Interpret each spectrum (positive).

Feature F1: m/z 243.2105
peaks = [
    (81.0700,5,"C6H9+ (C12H18 lost)"),
    (95.0858,13,"C7H11+ (C11H16 lost)"),
    (107.0855,5,"C8H11+ (C10H16 lost)"),
    (109.1016,10,"C8H13+ (C10H14 lost)"),
    (121.1012,5,"C9H13+ (C9H14 lost)"),
    (133.1016,11,"C10H13+ (C8H14 lost)"),
    (135.1171,17,"C10H15+ (C8H12 lost)"),
    (147.1167,20,"C11H15+ (C7H12 lost)"),
    (149.1331,10,"C11H17+ (C7H10 lost)"),
    (159.1177,8,"C12H15+ (C6H12 lost)"),
    (161.1325,10,"C12H17+ (C6H10 lost)"),
    (173.1329,9,"C13H17+ (C5H10 lost)"),
    (187.1479,19,"C14H19+ (C4H8 lost)"),
    (243.2105,100,"C18H27+ precursor")
]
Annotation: Composition C18H27+; not identified further. Estimated probability 1.00. Eluted at 5.3 min.

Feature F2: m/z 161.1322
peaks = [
    (67.0545,4,"C5H7+ (C7H10 lost)"),
    (69.0701,4,"C5H9+ (C7H8 lost)"),
    (79.0543,3,"C6H7+ (C6H10 lost)"),
    (81.0700,14,"C6H9+ (C6H8 lost)"),
    (91.0541,13,"C7H7+ (C5H10 lost)"),
    (93.0698,9,"C7H9+ (C5H8 lost)"),
    (95.0854,4,"C7H11+ (C5H6 lost)"),
    (105.0698,38,"C8H9+ (C4H8 lost)"),
    (106.0731,2),
    (107.0854,2),
    (119.0854,47,"C9H11+ (C3H6 lost)"),
    (120.0889,1),
    (133.1010,25,"C10H13+ (C2H4 lost)"),
    (161.1324,100,"C12H17+ precursor")
]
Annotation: Composition C12H17+; not identified further. Estimated probability 0.99. Eluted at 5.8 min.

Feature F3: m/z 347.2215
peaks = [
    (55.9704,7),
    (85.0648,69,"C5H9O+"),
    (118.9354,7),
    (135.8178,7),
    (245.3006,7),
    (269.1898,13,"C19H25O+ (C2H6O3 lost)"),
    (297.9164,8),
    (347.2220,100,"C21H31O4+ precursor")
]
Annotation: Composition C21H31O4+; not identified further. Estimated probability 0.95. Eluted at 5.4 min.
Possible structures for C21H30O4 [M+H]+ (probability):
6beta,11alpha-Dihydroxyprogesterone, CC(=O)C1CCC2C3CC(O)C4=CC(=O)CCC4(C)C3C(O)CC12C 11%
OCCC12CCC(c3ccc(COC4CCCCO4)cc3)(CC1)OC2 3%
none of these 86%

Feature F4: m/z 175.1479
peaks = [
    (58.9650,3),
    (78.0548,4),
    (81.0700,15,"C6H9+ (C7H10 lost)"),
    (93.0699,17,"C7H9+ (C6H10 lost)"),
    (95.0854,13,"C7H11+ (C6H8 lost)"),
    (105.0699,9,"C8H9+ (C5H10 lost)"),
    (119.0852,31,"C9H11+ (C4H8 lost)"),
    (133.1013,35,"C10H13+ (C3H6 lost)"),
    (133.9275,5),
    (147.1164,17,"C11H15+ (C2H4 lost)"),
    (151.9372,28),
    (175.1480,100,"C13H19+ precursor")
]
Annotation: Composition C13H19+; not identified further. Estimated probability 1.00. Eluted at 5.4 min.

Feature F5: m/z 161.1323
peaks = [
    (67.0546,3,"C5H7+ (C7H10 lost)"),
    (69.0703,3,"C5H9+ (C7H8 lost)"),
    (79.0546,3,"C6H7+ (C6H10 lost)"),
    (81.0700,13,"C6H9+ (C6H8 lost)"),
    (91.0542,13,"C7H7+ (C5H10 lost)"),
    (93.0699,5,"C7H9+ (C5H8 lost)"),
    (105.0698,39,"C8H9+ (C4H8 lost)"),
    (119.0854,54,"C9H11+ (C3H6 lost)"),
    (119.9568,5),
    (133.1011,27,"C10H13+ (C2H4 lost)"),
    (161.1324,100,"C12H17+ precursor")
]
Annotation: Composition C12H17+; not identified further. Estimated probability 0.99. Eluted at 5.0 min.

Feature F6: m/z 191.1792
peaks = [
    (69.0702,13,"C5H9+ (C9H14 lost)"),
    (81.0701,5,"C6H9+ (C8H14 lost)"),
    (83.0856,10,"C6H11+ (C8H12 lost)"),
    (93.0700,15,"C7H9+ (C7H14 lost)"),
    (95.0854,50,"C7H11+ (C7H12 lost)"),
    (97.1013,4,"C7H13+ (C7H10 lost)"),
    (107.0855,25,"C8H11+ (C6H12 lost)"),
    (109.1010,27,"C8H13+ (C6H10 lost)"),
    (121.1010,50,"C9H13+ (C5H10 lost)"),
    (135.1168,38,"C10H15+ (C4H8 lost)"),
    (146.0596,5),
    (148.1119,17),
    (149.1324,5,"C11H17+ (C3H6 lost)"),
    (191.1790,100,"C14H23+ precursor")
]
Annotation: Composition C14H23+; not identified further. Estimated probability 1.00. Eluted at 5.6 min.

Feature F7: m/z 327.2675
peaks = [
    (107.0857,11,"C8H11+"),
    (119.0859,11,"C9H11+"),
    (133.1006,7,"C10H13+ (C13H22O lost)"),
    (144.9795,6),
    (145.1011,11,"C11H13+ (C12H22O lost)"),
    (147.1165,13,"C11H15+ (C12H20O lost)"),
    (159.1166,7,"C12H15+ (C11H20O lost)"),
    (161.1321,29,"C12H17+ (C11H18O lost)"),
    (201.1637,29,"C15H21+ (C8H14O lost)"),
    (215.1796,32,"C16H23+ (C7H12O lost)"),
    (306.1372,7),
    (309.2578,65,"C23H33+ (H2O lost)"),
    (327.2671,100,"C23H35O+ precursor")
]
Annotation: Composition C23H35O+; not identified further. Estimated probability 0.98. Eluted at 5.4 min.

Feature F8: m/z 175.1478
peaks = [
    (67.0545,3,"C5H7+ (C8H12 lost)"),
    (79.0544,3,"C6H7+ (C7H12 lost)"),
    (81.0700,23,"C6H9+ (C7H10 lost)"),
    (91.0542,8,"C7H7+ (C6H12 lost)"),
    (93.0698,16,"C7H9+ (C6H10 lost)"),
    (95.0854,17,"C7H11+ (C6H8 lost)"),
    (105.0698,24,"C8H9+ (C5H10 lost)"),
    (107.0854,7,"C8H11+ (C5H8 lost)"),
    (109.1012,3,"C8H13+ (C5H6 lost)"),
    (119.0855,30,"C9H11+ (C4H8 lost)"),
    (133.1011,27,"C10H13+ (C3H6 lost)"),
    (147.1167,21,"C11H15+ (C2H4 lost)"),
    (157.1011,3),
    (175.1480,100,"C13H19+ precursor")
]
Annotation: Composition C13H19+; not identified further. Estimated probability 1.00. Eluted at 5.7 min.
Possible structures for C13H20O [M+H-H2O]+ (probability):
2,5,5-trimethyl-1,3,6,7-tetrahydronaphthalen-2-ol, CC1(O)CC=C2C(=CCCC2(C)C)C1 12%
CC1=CC2=CC(O)CC(C)(C)C2CC1 (in silico) 3%
none of these 85%

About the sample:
Organism: Rattus norvegicus
Instrument: Q Exactive
Material: cecum
Setting: site MI
Method: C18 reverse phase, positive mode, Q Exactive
Extract: 50% MeOH
Dataset: CMI - SEED - Cecum Metabolomics
